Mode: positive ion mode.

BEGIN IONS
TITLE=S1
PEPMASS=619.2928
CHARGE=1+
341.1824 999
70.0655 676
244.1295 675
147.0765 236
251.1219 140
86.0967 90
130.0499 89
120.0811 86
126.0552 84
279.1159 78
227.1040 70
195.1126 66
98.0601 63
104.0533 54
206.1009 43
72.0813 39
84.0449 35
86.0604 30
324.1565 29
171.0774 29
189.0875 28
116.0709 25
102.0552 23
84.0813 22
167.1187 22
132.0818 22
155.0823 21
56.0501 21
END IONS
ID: Ion C29H43N6O7S+, likely [M+H]+ of C29H42N6O7S; structure open. Elutes at 5.2 min.
Assigned peaks: 70.0655: C4H8N+ | 86.0967: C5H12N+ | 98.0601: C5H8NO+ | 104.0533: C4H10NS+ | 120.0811: C8H10N+ | 126.0552: C6H8NO2+ | 130.0499: C5H8NO3+ | 147.0765: C5H11N2O3+ | 195.1126: C10H15N2O2+ | 227.1040: C11H11N6+ | 244.1295: C10H18N3O4+ | 251.1219: C13H19N2OS+ | 279.1159: C14H19N2O2S+ | 341.1824: C15H25N4O5+
Candidates for C29H42N6O7S [M+H]+, with the chance of each: CSCCC(N)C(=O)NC(Cc1ccccc1)C(=O)N1CCCC1C(=O)N1CCCC1C(=O)NC(CCC(N)=O)C(=O)O (in silico) 0.23 | other 0.77

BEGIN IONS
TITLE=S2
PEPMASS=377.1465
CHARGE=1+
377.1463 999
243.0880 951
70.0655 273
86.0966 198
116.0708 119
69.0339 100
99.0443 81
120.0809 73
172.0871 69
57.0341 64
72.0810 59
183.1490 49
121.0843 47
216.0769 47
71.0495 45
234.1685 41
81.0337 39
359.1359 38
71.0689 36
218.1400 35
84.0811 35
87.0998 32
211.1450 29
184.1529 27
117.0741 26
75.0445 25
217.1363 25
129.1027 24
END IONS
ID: [M+H]+ of C17H20N4O6. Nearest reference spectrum Riboflavin, C(C(O)C(O)C(O)CO)n1c2nc(=O)nc(O)c-2nc2cc(C)c(C)cc21; the fit is partial, so an isomer is as likely. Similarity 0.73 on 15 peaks. Elutes at 5.2 min.
Assigned peaks: 57.0341: C3H5O+ | 69.0339: C4H5O+ | 71.0495: C4H7O+ | 75.0445: C3H7O2+ | 81.0337: C5H5O+ | 99.0443: C5H7O2+ | 172.0871: C10H10N3+ | 216.0769: C11H10N3O2+ | 243.0880: C12H11N4O2+ | 359.1359: C17H19N4O5+ (loss of H2O) | 377.1463: precursor

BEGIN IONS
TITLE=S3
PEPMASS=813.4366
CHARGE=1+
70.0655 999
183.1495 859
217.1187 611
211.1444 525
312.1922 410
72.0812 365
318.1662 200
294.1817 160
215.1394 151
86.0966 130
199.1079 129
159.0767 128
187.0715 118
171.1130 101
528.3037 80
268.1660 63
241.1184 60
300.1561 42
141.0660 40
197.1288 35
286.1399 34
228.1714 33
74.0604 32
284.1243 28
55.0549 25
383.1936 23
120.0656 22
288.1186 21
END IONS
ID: Ion C36H61N8O13+, likely [M+H]+ of C36H60N8O13; structure open. Class: Polypeptides. Elutes at 5.2 min.
Assigned peaks: 70.0655: C4H8N+ | 72.0812: C4H10N+ | 86.0966: C5H12N+ | 141.0660: C6H9N2O2+ | 159.0767: C6H11N2O3+ | 171.1130: C8H15N2O2+ | 183.1495: C10H19N2O+ | 187.0715: C7H11N2O4+ | 199.1079: C9H15N2O3+ | 211.1444: C11H19N2O2+ | 215.1394: C10H19N2O3+ | 217.1187: C9H17N2O4+ | 241.1184: C11H17N2O4+ | 268.1660: C13H22N3O3+ | 294.1817: C15H24N3O3+ | 312.1922: C15H26N3O4+ | 318.1662: C13H24N3O6+

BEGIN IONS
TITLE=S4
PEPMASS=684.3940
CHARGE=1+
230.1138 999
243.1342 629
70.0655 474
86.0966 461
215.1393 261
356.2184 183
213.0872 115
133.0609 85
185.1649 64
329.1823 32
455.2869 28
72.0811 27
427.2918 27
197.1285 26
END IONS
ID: The ion is C31H54N7O10+. Class: Carboxylic acids and derivatives. Elutes at 5.2 min.
Assigned peaks: 70.0655: C4H8N+ | 86.0966: C5H12N+ | 133.0609: C4H9N2O3+ | 185.1649: C10H21N2O+ | 213.0872: C9H13N2O4+ | 215.1393: C10H19N2O3+ | 230.1138: C9H16N3O4+ | 243.1342: C11H19N2O4+ | 356.2184: C17H30N3O5+

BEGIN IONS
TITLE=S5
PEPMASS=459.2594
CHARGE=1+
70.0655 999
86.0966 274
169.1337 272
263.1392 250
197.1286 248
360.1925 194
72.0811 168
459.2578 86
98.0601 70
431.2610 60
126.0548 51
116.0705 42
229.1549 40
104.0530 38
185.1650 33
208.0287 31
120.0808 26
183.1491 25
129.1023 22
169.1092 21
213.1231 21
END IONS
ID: Ion C24H35N4O5+, likely [M+H]+ of C24H34N4O5; structure open. Class: Polypeptides. Elutes at 5.2 min.
Assigned peaks: 70.0655: C4H8N+ | 72.0811: C4H10N+ | 86.0966: C5H12N+ | 98.0601: C5H8NO+ | 116.0705: C5H10NO2+ | 126.0548: C6H8NO2+ | 169.1337: C9H17N2O+ | 197.1286: C10H17N2O2+ | 229.1549: C11H21N2O3+ | 263.1392: C14H19N2O3+ | 360.1925: C19H26N3O4+ (loss of C5H9NO) | 459.2578: precursor
Candidates for C24H34N4O5 [M+H]+, with the chance of each: CC(C)C(N)C(=O)N1CCCC1C(=O)N1CCCC1C(=O)NC(Cc1ccccc1)C(=O)O (in silico) 0.22 | other 0.78

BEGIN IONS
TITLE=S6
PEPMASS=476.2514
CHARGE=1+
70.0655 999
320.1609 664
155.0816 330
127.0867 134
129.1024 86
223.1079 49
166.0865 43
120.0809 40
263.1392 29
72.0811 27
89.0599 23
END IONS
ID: Ion C23H34N5O6+, likely [M+H]+ of C23H33N5O6; structure open. Elutes at 5.3 min.
Assigned peaks: 70.0655: C4H8N+ | 120.0809: C8H10N+ | 127.0867: C6H11N2O+ | 129.1024: C6H13N2O+ | 155.0816: C7H11N2O2+ | 166.0865: C9H12NO2+ | 223.1079: C11H15N2O3+ | 320.1609: C16H22N3O4+
Candidates for C23H33N5O6 [M+H]+, with the chance of each: CC(C)C(NC(=O)CN)C(=O)N1CCCC1C(=O)NCC(=O)NC(Cc1ccccc1)C(=O)O (in silico) 0.18 | other 0.82

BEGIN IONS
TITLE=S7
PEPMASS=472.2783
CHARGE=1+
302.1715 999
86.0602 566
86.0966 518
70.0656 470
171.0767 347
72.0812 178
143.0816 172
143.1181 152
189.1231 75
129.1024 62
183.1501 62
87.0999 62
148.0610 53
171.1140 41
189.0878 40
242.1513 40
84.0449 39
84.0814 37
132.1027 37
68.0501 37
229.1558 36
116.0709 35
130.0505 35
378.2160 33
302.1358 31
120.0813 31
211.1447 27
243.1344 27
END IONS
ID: Ion C21H38N5O7+, likely [M+H]+ of C21H37N5O7; structure open. Class: Carboxylic acids and derivatives. Elutes at 5.3 min.
Assigned peaks: 70.0656: C4H8N+ | 72.0812: C4H10N+ | 86.0602: C4H8NO+ | 86.0966: C5H12N+ | 129.1024: C6H13N2O+ | 143.0816: C6H11N2O2+ | 143.1181: C7H15N2O+ | 171.0767: C7H11N2O3+ | 171.1140: C8H15N2O2+ | 183.1501: C10H19N2O+ | 189.0878: C7H13N2O4+ | 189.1231: C8H17N2O3+ | 302.1715: C13H24N3O5+

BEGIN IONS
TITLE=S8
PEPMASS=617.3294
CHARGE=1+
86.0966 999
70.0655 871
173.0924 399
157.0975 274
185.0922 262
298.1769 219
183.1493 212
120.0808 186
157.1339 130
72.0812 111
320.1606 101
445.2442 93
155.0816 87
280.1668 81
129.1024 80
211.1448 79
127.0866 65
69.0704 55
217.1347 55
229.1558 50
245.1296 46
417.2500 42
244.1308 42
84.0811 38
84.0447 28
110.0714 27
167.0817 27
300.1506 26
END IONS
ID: Ion C30H45N6O8+, likely [M+H]+ of C30H44N6O8; structure open. Elutes at 5.4 min.
Assigned peaks: 69.0704: C5H9+ | 70.0655: C4H8N+ | 72.0812: C4H10N+ | 86.0966: C5H12N+ | 120.0808: C8H10N+ | 127.0866: C6H11N2O+ | 129.1024: C6H13N2O+ | 155.0816: C7H11N2O2+ | 157.0975: C7H13N2O2+ | 157.1339: C8H17N2O+ | 173.0924: C7H13N2O3+ | 183.1493: C10H19N2O+ | 185.0922: C8H13N2O3+ | 211.1448: C11H19N2O2+ | 217.1347: C13H17N2O+ | 229.1558: C11H21N2O3+ | 245.1296: C14H17N2O2+ | 280.1668: C14H22N3O3+ | 298.1769: C14H24N3O4+ | 320.1606: C16H22N3O4+ | 445.2442: C23H33N4O5+
Candidates for C30H44N6O8 [M+H]+, with the chance of each: CCC(C)C(NC(=O)C1CCCN1C(=O)C(N)CO)C(=O)NC(Cc1ccccc1)C(=O)N1CCCC1C(=O)NCC(=O)O (in silico) 0.22 | other 0.78

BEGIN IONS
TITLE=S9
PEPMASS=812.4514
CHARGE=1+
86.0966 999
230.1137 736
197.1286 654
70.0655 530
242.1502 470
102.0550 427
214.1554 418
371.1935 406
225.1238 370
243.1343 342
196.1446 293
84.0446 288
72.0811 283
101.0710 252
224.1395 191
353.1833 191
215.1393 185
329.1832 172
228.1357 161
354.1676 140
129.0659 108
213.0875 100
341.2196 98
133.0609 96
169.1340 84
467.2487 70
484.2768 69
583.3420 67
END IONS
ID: Ion C36H62N9O12+, likely [M+H]+ of C36H61N9O12; structure open. Elutes at 5.4 min.
Assigned peaks: 70.0655: C4H8N+ | 72.0811: C4H10N+ | 84.0446: C4H6NO+ | 86.0966: C5H12N+ | 101.0710: C4H9N2O+ | 102.0550: C4H8NO2+ | 129.0659: C5H9N2O2+ | 133.0609: C4H9N2O3+ | 169.1340: C9H17N2O+ | 196.1446: C10H18N3O+ | 197.1286: C10H17N2O2+ | 213.0875: C9H13N2O4+ | 214.1554: C10H20N3O2+ | 215.1393: C10H19N2O3+ | 224.1395: C11H18N3O2+ | 225.1238: C11H17N2O3+ | 230.1137: C9H16N3O4+ | 242.1502: C11H20N3O3+ | 243.1343: C11H19N2O4+ | 354.1676: C17H20N7O2+ | 467.2487: C21H39O11+ | 583.3420: C22H47N8O10+

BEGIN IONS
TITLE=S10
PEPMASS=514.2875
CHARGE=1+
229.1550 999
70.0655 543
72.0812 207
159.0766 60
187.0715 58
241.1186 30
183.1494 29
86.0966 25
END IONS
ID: The ion is C23H40N5O8+. Elutes at 5.4 min.
Assigned peaks: 70.0655: C4H8N+ | 72.0812: C4H10N+ | 159.0766: C6H11N2O3+ | 187.0715: C7H11N2O4+ | 229.1550: C11H21N2O3+

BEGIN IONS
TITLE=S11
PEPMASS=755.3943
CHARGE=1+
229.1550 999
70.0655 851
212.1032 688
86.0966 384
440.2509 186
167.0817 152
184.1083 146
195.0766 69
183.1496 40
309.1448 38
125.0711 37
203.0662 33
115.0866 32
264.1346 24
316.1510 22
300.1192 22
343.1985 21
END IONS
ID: Ion C33H55N8O12+, likely [M+H]+ of C33H54N8O12; structure open. Class: Peptidomimetics. Elutes at 5.5 min.
Assigned peaks: 70.0655: C4H8N+ | 86.0966: C5H12N+ | 167.0817: C8H11N2O2+ | 184.1083: C8H14N3O2+ | 195.0766: C9H11N2O3+ | 212.1032: C9H14N3O3+ | 229.1550: C11H21N2O3+
Candidates for C33H54N8O12 [M+H]+, with the chance of each: CCC(C)C(NC(=O)C1CCCN1C(=O)C(CC(N)=O)NC(=O)C1CCCN1C(=O)C(NC(=O)C(CC(=O)O)NC(=O)C(N)CO)C(C)CC)C(=O)O (in silico) 0.10 | other 0.90

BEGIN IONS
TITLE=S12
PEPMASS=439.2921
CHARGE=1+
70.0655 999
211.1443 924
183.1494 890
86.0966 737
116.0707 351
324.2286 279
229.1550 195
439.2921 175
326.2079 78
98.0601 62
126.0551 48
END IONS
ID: Ion C22H39N4O5+, likely [M+H]+ of C22H38N4O5; structure open. Elutes at 5.5 min.
Assigned peaks: 70.0655: C4H8N+ | 86.0966: C5H12N+ | 98.0601: C5H8NO+ | 116.0707: C5H10NO2+ | 126.0551: C6H8NO2+ | 183.1494: C10H19N2O+ | 211.1443: C11H19N2O2+ | 229.1550: C11H21N2O3+ | 324.2286: C17H30N3O3+ | 326.2079: C16H28N3O4+ | 439.2921: precursor
Candidates for C22H38N4O5 [M+H]+, with the chance of each: CC(C)CC(N)C(=O)N1CCCC1C(=O)NC(CC(C)C)C(=O)N1CCCC1C(=O)O (in silico) 0.07 | CCC(C)C(N)C(=O)N1CCCC1C(=O)NC(CC(C)C)C(=O)N1CCCC1C(=O)O (in silico) 0.04 | CCC(C)C(NC(=O)C1CCCN1C(=O)C(N)CC(C)C)C(=O)N1CCCC1C(=O)O (in silico) 0.03 | other 0.86

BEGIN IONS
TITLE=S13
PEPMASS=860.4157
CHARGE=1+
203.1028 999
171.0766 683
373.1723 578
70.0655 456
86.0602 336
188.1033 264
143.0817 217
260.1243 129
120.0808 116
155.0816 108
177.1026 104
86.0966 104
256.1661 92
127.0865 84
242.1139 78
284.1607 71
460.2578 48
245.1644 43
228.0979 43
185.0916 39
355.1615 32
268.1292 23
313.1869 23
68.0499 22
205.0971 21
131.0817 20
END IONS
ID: Ion C39H58N9O13+, likely [M+H]+ of C39H57N9O13; structure open. Elutes at 5.5 min.
Assigned peaks: 70.0655: C4H8N+ | 86.0602: C4H8NO+ | 86.0966: C5H12N+ | 120.0808: C8H10N+ | 127.0865: C6H11N2O+ | 143.0817: C6H11N2O2+ | 155.0816: C7H11N2O2+ | 171.0766: C7H11N2O3+ | 177.1026: C10H13N2O+ | 188.1033: C7H14N3O3+ | 203.1028: C8H15N2O4+ | 228.0979: C9H14N3O4+ | 242.1139: C10H16N3O4+ | 245.1644: C15H21N2O+ | 256.1661: C12H22N3O3+ | 260.1243: C10H18N3O5+ | 284.1607: C13H22N3O4+ | 373.1723: C15H25N4O7+ | 460.2578: C24H30N9O+

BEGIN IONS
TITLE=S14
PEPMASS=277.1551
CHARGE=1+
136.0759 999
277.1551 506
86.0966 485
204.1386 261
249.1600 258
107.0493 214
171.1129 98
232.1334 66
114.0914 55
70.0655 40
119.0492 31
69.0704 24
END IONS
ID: C15H20N2O3, seen as [M+H]+. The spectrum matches Cyclo(Tyr-Leu), C1(Cc2ccc(O)cc2)NC(=O)C(CC(C)C)NC1=O (MSI level 2). A positional isomer or stereoisomer could give the same spectrum. Elutes at 5.5 min.
Assigned peaks: 69.0704: C5H9+ | 86.0966: C5H12N+ | 107.0493: C7H7O+ | 114.0914: C6H12NO+ | 119.0492: C8H7O+ | 136.0759: C8H10NO+ | 171.1129: C8H15N2O2+ | 204.1386: C13H18NO+ (loss of C2H3NO2) | 232.1334: C14H18NO2+ (loss of CH3NO) | 249.1600: C14H21N2O2+ (loss of CO) | 277.1551: precursor

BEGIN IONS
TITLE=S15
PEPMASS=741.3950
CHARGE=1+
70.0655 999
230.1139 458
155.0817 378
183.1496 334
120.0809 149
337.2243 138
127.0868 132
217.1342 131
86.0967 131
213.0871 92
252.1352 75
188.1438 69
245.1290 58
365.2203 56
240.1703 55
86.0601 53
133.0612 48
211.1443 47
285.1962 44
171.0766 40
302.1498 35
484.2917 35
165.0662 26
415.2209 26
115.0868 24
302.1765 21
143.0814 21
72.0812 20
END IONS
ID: Ion C36H53N8O9+, likely [M+H]+ of C36H52N8O9; structure open. Elutes at 5.6 min.
Assigned peaks: 70.0655: C4H8N+ | 86.0601: C4H8NO+ | 86.0967: C5H12N+ | 120.0809: C8H10N+ | 127.0868: C6H11N2O+ | 133.0612: C4H9N2O3+ | 155.0817: C7H11N2O2+ | 183.1496: C10H19N2O+ | 188.1438: C13H18N+ | 211.1443: C11H19N2O2+ | 213.0871: C9H13N2O4+ | 217.1342: C13H17N2O+ | 230.1139: C9H16N3O4+ | 240.1703: C12H22N3O2+ | 245.1290: C14H17N2O2+ | 252.1352: C12H18N3O3+ | 285.1962: C18H25N2O+ | 337.2243: C17H29N4O3+ | 365.2203: C19H25N8+
Candidates for C36H52N8O9 [M+H]+, with the chance of each: CCC(C)C(NC(=O)C1CCCN1C(=O)CNC(=O)C1CCCN1C(=O)C(N)Cc1ccccc1)C(=O)N1CCCC1C(=O)NC(CC(N)=O)C(=O)O 0.39 | other 0.61

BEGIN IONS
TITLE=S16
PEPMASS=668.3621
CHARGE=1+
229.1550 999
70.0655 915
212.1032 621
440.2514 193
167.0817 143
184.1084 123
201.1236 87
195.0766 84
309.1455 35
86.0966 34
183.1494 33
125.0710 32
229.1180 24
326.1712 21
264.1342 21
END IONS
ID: Ion C30H50N7O10+, likely [M+H]+ of C30H49N7O10; structure open. Elutes at 5.6 min.
Assigned peaks: 70.0655: C4H8N+ | 167.0817: C8H11N2O2+ | 184.1084: C8H14N3O2+ | 195.0766: C9H11N2O3+ | 201.1236: C9H17N2O3+ | 212.1032: C9H14N3O3+ | 229.1550: C11H21N2O3+ | 440.2514: C20H34N5O6+

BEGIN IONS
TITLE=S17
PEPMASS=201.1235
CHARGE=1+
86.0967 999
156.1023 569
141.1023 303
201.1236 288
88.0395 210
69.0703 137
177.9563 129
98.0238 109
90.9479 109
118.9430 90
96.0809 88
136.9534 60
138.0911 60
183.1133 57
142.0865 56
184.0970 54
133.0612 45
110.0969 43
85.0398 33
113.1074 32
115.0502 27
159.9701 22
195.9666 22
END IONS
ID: Best ion formula, uncertain: C9H17N2O3+. Elutes at 5.6 min.
Assigned peaks: 69.0703: C5H9+ | 86.0967: C5H12N+ | 88.0395: C3H6NO2+ | 96.0809: C6H10N+ | 98.0238: C4H4NO2+ | 110.0969: C7H12N+ (loss of C2H5NO3) | 133.0612: C4H9N2O3+ (loss of C5H8) | 138.0911: C8H12NO+ (loss of CH5NO2) | 141.1023: C7H13N2O+ (loss of C2H4O2) | 142.0865: C7H12NO2+ (loss of C2H5NO) | 156.1023: C8H14NO2+ (loss of CH3NO) | 183.1133: C9H15N2O2+ (loss of H2O) | 184.0970: C9H14NO3+ (loss of NH3) | 201.1236: precursor

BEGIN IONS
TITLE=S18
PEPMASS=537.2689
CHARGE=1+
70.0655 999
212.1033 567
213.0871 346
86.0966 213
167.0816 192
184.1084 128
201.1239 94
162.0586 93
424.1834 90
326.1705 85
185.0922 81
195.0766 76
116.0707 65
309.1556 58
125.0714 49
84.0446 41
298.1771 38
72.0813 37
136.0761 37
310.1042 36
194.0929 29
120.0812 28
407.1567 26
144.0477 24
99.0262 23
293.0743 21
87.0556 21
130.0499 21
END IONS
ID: Ion C24H37N6O8+, likely [M+H]+ of C24H36N6O8; structure open. Class: Peptidomimetics. Elutes at 5.6 min.
Assigned peaks: 70.0655: C4H8N+ | 84.0446: C4H6NO+ | 86.0966: C5H12N+ | 116.0707: C5H10NO2+ | 125.0714: C6H9N2O+ | 167.0816: C8H11N2O2+ | 184.1084: C8H14N3O2+ | 185.0922: C8H13N2O3+ | 195.0766: C9H11N2O3+ | 201.1239: C9H17N2O3+ | 212.1033: C9H14N3O3+ | 213.0871: C9H13N2O4+ | 326.1705: C15H24N3O5+ | 424.1834: C18H26N5O7+

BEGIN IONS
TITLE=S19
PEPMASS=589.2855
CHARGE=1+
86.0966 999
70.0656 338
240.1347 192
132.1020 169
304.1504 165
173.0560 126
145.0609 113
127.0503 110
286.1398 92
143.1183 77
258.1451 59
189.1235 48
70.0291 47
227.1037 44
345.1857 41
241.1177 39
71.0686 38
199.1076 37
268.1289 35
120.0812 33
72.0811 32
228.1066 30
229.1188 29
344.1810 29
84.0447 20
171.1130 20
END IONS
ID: Ion C24H41N6O11+, likely [M+H]+ of C24H40N6O11; structure open. Elutes at 5.6 min.
Assigned peaks: 70.0291: C3H4NO+ | 70.0656: C4H8N+ | 86.0966: C5H12N+ | 127.0503: C5H7N2O2+ | 132.1020: C6H14NO2+ | 143.1183: C7H15N2O+ | 145.0609: C5H9N2O3+ | 173.0560: C6H9N2O4+ | 189.1235: C8H17N2O3+ | 240.1347: C11H18N3O3+ | 258.1451: C11H20N3O4+ | 286.1398: C12H20N3O5+ | 304.1504: C12H22N3O6+

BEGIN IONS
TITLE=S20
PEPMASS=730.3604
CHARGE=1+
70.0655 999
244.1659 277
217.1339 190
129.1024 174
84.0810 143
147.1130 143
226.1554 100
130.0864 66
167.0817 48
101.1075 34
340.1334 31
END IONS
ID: The ion is C35H52N7O8S+. Elutes at 5.7 min.
Assigned peaks: 70.0655: C4H8N+ | 84.0810: C5H10N+ | 129.1024: C6H13N2O+ | 130.0864: C6H12NO2+ | 147.1130: C6H15N2O2+ | 167.0817: C8H11N2O2+ | 217.1339: C13H17N2O+ | 226.1554: C11H20N3O2+ | 244.1659: C11H22N3O3+

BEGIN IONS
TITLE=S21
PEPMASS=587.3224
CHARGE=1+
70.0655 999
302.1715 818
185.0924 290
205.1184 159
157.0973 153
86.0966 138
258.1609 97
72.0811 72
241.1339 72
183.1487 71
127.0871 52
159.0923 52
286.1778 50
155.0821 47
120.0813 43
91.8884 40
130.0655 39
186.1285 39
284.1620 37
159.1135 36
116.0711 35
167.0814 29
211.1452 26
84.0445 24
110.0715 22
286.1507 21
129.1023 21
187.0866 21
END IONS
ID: The ion is C29H43N6O7+. Class: Polypeptides. Elutes at 5.7 min.
Assigned peaks: 70.0655: C4H8N+ | 72.0811: C4H10N+ | 86.0966: C5H12N+ | 120.0813: C8H10N+ | 127.0871: C6H11N2O+ | 155.0821: C7H11N2O2+ | 157.0973: C7H13N2O2+ | 159.0923: C10H11N2+ | 183.1487: C10H19N2O+ | 185.0924: C8H13N2O3+ | 205.1184: C8H17N2O4+ | 241.1339: C15H17N2O+ | 258.1609: C15H20N3O+ | 302.1715: C13H24N3O5+

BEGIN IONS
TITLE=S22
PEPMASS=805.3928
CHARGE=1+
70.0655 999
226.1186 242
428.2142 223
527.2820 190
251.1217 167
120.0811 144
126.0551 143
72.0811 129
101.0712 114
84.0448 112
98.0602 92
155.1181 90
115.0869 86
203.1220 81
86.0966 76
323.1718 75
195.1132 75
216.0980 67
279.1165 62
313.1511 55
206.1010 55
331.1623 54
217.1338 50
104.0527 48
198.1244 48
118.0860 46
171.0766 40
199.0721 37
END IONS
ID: Ion C37H57N8O10S+, likely [M+H]+ of C37H56N8O10S; structure open. Elutes at 5.8 min.
Assigned peaks: 70.0655: C4H8N+ | 72.0811: C4H10N+ | 84.0448: C4H6NO+ | 86.0966: C5H12N+ | 98.0602: C5H8NO+ | 101.0712: C4H9N2O+ | 104.0527: C4H10NS+ | 115.0869: C5H11N2O+ | 118.0860: C5H12NO2+ | 120.0811: C8H10N+ | 126.0551: C6H8NO2+ | 155.1181: C8H15N2O+ | 171.0766: C7H11N2O3+ | 198.1244: C9H16N3O2+ | 203.1220: C9H19N2OS+ | 216.0980: C8H14N3O4+ | 217.1338: C13H17N2O+ | 226.1186: C10H16N3O3+ | 313.1511: C13H21N4O5+ | 323.1718: C15H23N4O4+ | 428.2142: C18H30N5O7+
Candidates for C37H56N8O10S [M+H]+, with the chance of each: CSCCC(N)C(=O)NC(Cc1ccccc1)C(=O)N1CCCC1C(=O)N1CCCC1C(=O)NC(CCC(N)=O)C(=O)NC(CO)C(=O)NC(C(=O)O)C(C)C (in silico) 0.19 | other 0.81

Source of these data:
Organism or sample type: Bacteroides thetaiotaomicron
MS platform: Q Exactive
Sample metadata: method: C18 reverse phase, positive mode, Q Exactive; extract: C18 SPE, methanol-water (1:1); medium: PSB; time: 0 h; strain: VPI-5482; treatment: Onions extract
Project: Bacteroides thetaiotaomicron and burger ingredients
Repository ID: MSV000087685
